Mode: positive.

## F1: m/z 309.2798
productMz:93.070; i:1; label:C7H9+ | productMz:95.086; i:4; label:C7H11+ | productMz:97.065; i:1; label:C6H9O+ | productMz:97.102; i:4; label:C7H13+ | productMz:99.044; i:2; label:C5H7O2+ | productMz:107.086; i:1; label:C8H11+ | productMz:109.102; i:3; label:C8H13+ | productMz:111.081; i:1; label:C7H11O+ | productMz:111.117; i:2; label:C8H15+ | productMz:121.102; i:2; label:C9H13+ | productMz:123.081; i:1; label:C8H11O+ | productMz:123.117; i:1; label:C9H15+ | productMz:133.101; i:1; label:C10H13+ | productMz:135.117; i:2; label:C10H15+ | productMz:147.117; i:1; label:C11H15+ | productMz:151.149; i:1; label:C11H19+ | productMz:247.242; i:1; label:C18H31+ (loss of C2H6O2) | productMz:309.280; i:100; label:C20H37O2+ (precursor)
ID: Composition C20H37O2+; not identified further. Estimated probability 1.00. RT 10.8 min.

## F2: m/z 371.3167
productMz:95.086; i:13; label:C7H11+ | productMz:97.065; i:6; label:C6H9O+ | productMz:97.101; i:5; label:C7H13+ | productMz:99.044; i:4; label:C5H7O2+ | productMz:107.086; i:8; label:C8H11+ | productMz:109.102; i:12; label:C8H13+ | productMz:111.117; i:5; label:C8H15+ | productMz:121.102; i:25; label:C9H13+ | productMz:123.117; i:6; label:C9H15+ | productMz:135.117; i:22; label:C10H15+ | productMz:149.133; i:14; label:C11H17+ | productMz:163.148; i:5; label:C12H19+ | productMz:165.163; i:5 | productMz:209.078; i:4 | productMz:247.243; i:41 | productMz:265.254; i:20; label:C18H33O+ | productMz:309.280; i:100; label:C20H37O2+ (loss of C2H6O2) | productMz:310.311; i:10
ID: Ion C22H43O4+, likely [M+H]+ of C22H42O4; structure open. Class: Fatty Acyls. Estimated probability 0.99. RT 10.8 min.
Ranked candidates for C22H42O4 [M+H]+: 2-(2-hydroxyethoxy)ethyl (Z)-octadec-9-enoate, CCCCCCCCC=CCCCCCCCC(=O)OCCOCCO: 48%; not listed: 52%

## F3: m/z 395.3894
productMz:95.086; i:47; label:C7H11+ | productMz:97.101; i:68; label:C7H13+ | productMz:109.102; i:100; label:C8H13+ | productMz:111.117; i:74; label:C8H15+ | productMz:123.117; i:76; label:C9H15+ | productMz:125.133; i:29; label:C9H17+ | productMz:127.112; i:19; label:C8H15O+ | productMz:135.117; i:9; label:C10H15+ | productMz:137.133; i:47; label:C10H17+ | productMz:149.133; i:21; label:C11H17+ | productMz:151.149; i:58; label:C11H19+ | productMz:163.149; i:8; label:C12H19+ | productMz:165.164; i:22; label:C12H21+ | productMz:177.164; i:10; label:C13H21+ | productMz:179.180; i:8; label:C13H23+ | productMz:191.180; i:22; label:C14H23+ | productMz:193.196; i:11; label:C14H25+ | productMz:233.228; i:7
ID: Ion C26H51O2+, likely [M+H]+ of C26H50O2; structure open. Estimated probability 0.80. RT 10.9 min.

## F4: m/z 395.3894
productMz:95.086; i:44; label:C7H11+ | productMz:97.101; i:76; label:C7H13+ | productMz:109.102; i:100; label:C8H13+ | productMz:111.117; i:95; label:C8H15+ | productMz:123.117; i:80; label:C9H15+ | productMz:125.133; i:34; label:C9H17+ | productMz:127.112; i:21; label:C8H15O+ | productMz:135.117; i:11; label:C10H15+ | productMz:137.133; i:53; label:C10H17+ | productMz:139.149; i:9; label:C10H19+ | productMz:149.133; i:23; label:C11H17+ | productMz:151.149; i:77; label:C11H19+ | productMz:165.165; i:28; label:C12H21+ | productMz:177.164; i:9; label:C13H21+ | productMz:179.180; i:12; label:C13H23+ | productMz:191.180; i:26; label:C14H23+ | productMz:193.196; i:16; label:C14H25+ | productMz:233.227; i:13
ID: Ion C26H51O2+, likely [M+H]+ of C26H50O2; structure open. Estimated probability 0.81. RT 11.0 min.

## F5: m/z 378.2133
productMz:100.112; i:93 | productMz:135.081; i:100; label:C9H11O+ | productMz:360.295; i:2
ID: The ion is best explained as C17H32NO8+. RT 11.0 min.

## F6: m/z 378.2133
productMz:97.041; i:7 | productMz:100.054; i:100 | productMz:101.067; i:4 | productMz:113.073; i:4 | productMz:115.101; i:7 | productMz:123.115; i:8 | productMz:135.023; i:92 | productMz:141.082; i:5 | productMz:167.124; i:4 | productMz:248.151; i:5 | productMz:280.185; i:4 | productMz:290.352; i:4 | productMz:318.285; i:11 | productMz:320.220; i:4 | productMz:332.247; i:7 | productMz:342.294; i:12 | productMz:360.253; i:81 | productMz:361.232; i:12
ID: Not annotated. RT 11.0 min.

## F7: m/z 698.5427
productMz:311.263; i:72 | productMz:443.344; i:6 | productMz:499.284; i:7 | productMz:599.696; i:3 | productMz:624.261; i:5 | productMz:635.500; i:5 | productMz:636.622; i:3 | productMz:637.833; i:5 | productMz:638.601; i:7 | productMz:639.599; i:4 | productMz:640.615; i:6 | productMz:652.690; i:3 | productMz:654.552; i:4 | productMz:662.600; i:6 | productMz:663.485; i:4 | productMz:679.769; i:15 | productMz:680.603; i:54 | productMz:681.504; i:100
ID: Unknown. RT 11.1 min.

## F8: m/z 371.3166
productMz:95.086; i:11; label:C7H11+ | productMz:97.065; i:8; label:C6H9O+ | productMz:97.101; i:7; label:C7H13+ | productMz:99.044; i:6; label:C5H7O2+ | productMz:107.085; i:8; label:C8H11+ | productMz:109.101; i:12; label:C8H13+ | productMz:111.117; i:6; label:C8H15+ | productMz:121.102; i:26; label:C9H13+ | productMz:123.041; i:7 | productMz:123.117; i:8; label:C9H15+ | productMz:135.117; i:18; label:C10H15+ | productMz:149.133; i:17; label:C11H17+ | productMz:163.148; i:8; label:C12H19+ | productMz:177.164; i:7; label:C13H21+ | productMz:209.079; i:7 | productMz:247.243; i:42 | productMz:265.253; i:19; label:C18H33O+ | productMz:309.280; i:100; label:C20H37O2+ (loss of C2H6O2)
ID: Ion C22H43O4+, likely [M+H]+ of C22H42O4; structure open. Class: Fatty Acyls. Estimated probability 0.98. RT 11.2 min.
Ranked candidates for C22H42O4 [M+H]+: 2-(2-hydroxyethoxy)ethyl (Z)-octadec-9-enoate, CCCCCCCCC=CCCCCCCCC(=O)OCCOCCO: 48%; not listed: 52%

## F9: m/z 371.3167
productMz:95.086; i:11; label:C7H11+ | productMz:97.065; i:6; label:C6H9O+ | productMz:97.102; i:7; label:C7H13+ | productMz:99.045; i:7; label:C5H7O2+ | productMz:99.081; i:4; label:C6H11O+ | productMz:107.086; i:9; label:C8H11+ | productMz:109.102; i:8; label:C8H13+ | productMz:115.076; i:5; label:C6H11O2+ | productMz:121.102; i:24; label:C9H13+ | productMz:123.117; i:8; label:C9H15+ | productMz:135.117; i:24; label:C10H15+ | productMz:137.133; i:4; label:C10H17+ | productMz:149.133; i:10; label:C11H17+ | productMz:163.149; i:7; label:C12H19+ | productMz:247.243; i:46 | productMz:265.253; i:20; label:C18H33O+ | productMz:309.280; i:100; label:C20H37O2+ (loss of C2H6O2) | productMz:312.300; i:8
ID: Ion C22H43O4+, likely [M+H]+ of C22H42O4; structure open. Class: Fatty Acyls. Estimated probability 0.98. RT 11.3 min.
Ranked candidates for C22H42O4 [M+H]+: 2-(2-hydroxyethoxy)ethyl (Z)-octadec-9-enoate, CCCCCCCCC=CCCCCCCCC(=O)OCCOCCO: 48%; not listed: 52%

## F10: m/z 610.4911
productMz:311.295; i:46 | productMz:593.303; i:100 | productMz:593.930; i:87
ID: No annotation. RT 11.3 min.

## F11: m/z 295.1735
productMz:105.070; i:4 | productMz:133.065; i:31; label:C9H9O+ | productMz:134.073; i:16; label:C9H10O+• | productMz:135.081; i:100; label:C9H11O+ | productMz:143.089; i:6; label:C8H15S+ | productMz:151.076; i:14; label:C9H11O2+ | productMz:165.038; i:37; label:C9H9OS+ | productMz:167.053; i:19; label:C9H11OS+ | productMz:179.053; i:18; label:C10H11OS+ | productMz:183.048; i:3 | productMz:277.163; i:42; label:C17H25OS+ (loss of H2O) | productMz:295.175; i:19; label:C17H27O2S+ (precursor)
ID: Best ion formula, uncertain: C17H27O2S+. Estimated probability 0.79. RT 11.5 min.

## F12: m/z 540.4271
productMz:123.117; i:23; label:C9H15+ | productMz:283.264; i:9; label:C18H35O2+ | productMz:300.291; i:4; label:C18H38NO2+ | productMz:340.322; i:100; label:C21H42NO2+ | productMz:366.338; i:4; label:C23H44NO2+ | productMz:540.428; i:39; label:C31H58NO6+ (precursor)
ID: Composition C31H58NO6+; not identified further. Class: Fatty Acyls. Estimated probability 0.99. RT 11.6 min.

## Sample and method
Species: Homo sapiens
Acquired on: LTQ Orbitrap Velos
Study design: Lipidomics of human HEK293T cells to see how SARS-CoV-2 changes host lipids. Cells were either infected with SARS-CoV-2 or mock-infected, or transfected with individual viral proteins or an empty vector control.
Sample metadata: time: 24 h; material: cells; strain: HEK293T-ACE2; treatment: SARS-CoV-2 infection (USA-WA1/2020)
Data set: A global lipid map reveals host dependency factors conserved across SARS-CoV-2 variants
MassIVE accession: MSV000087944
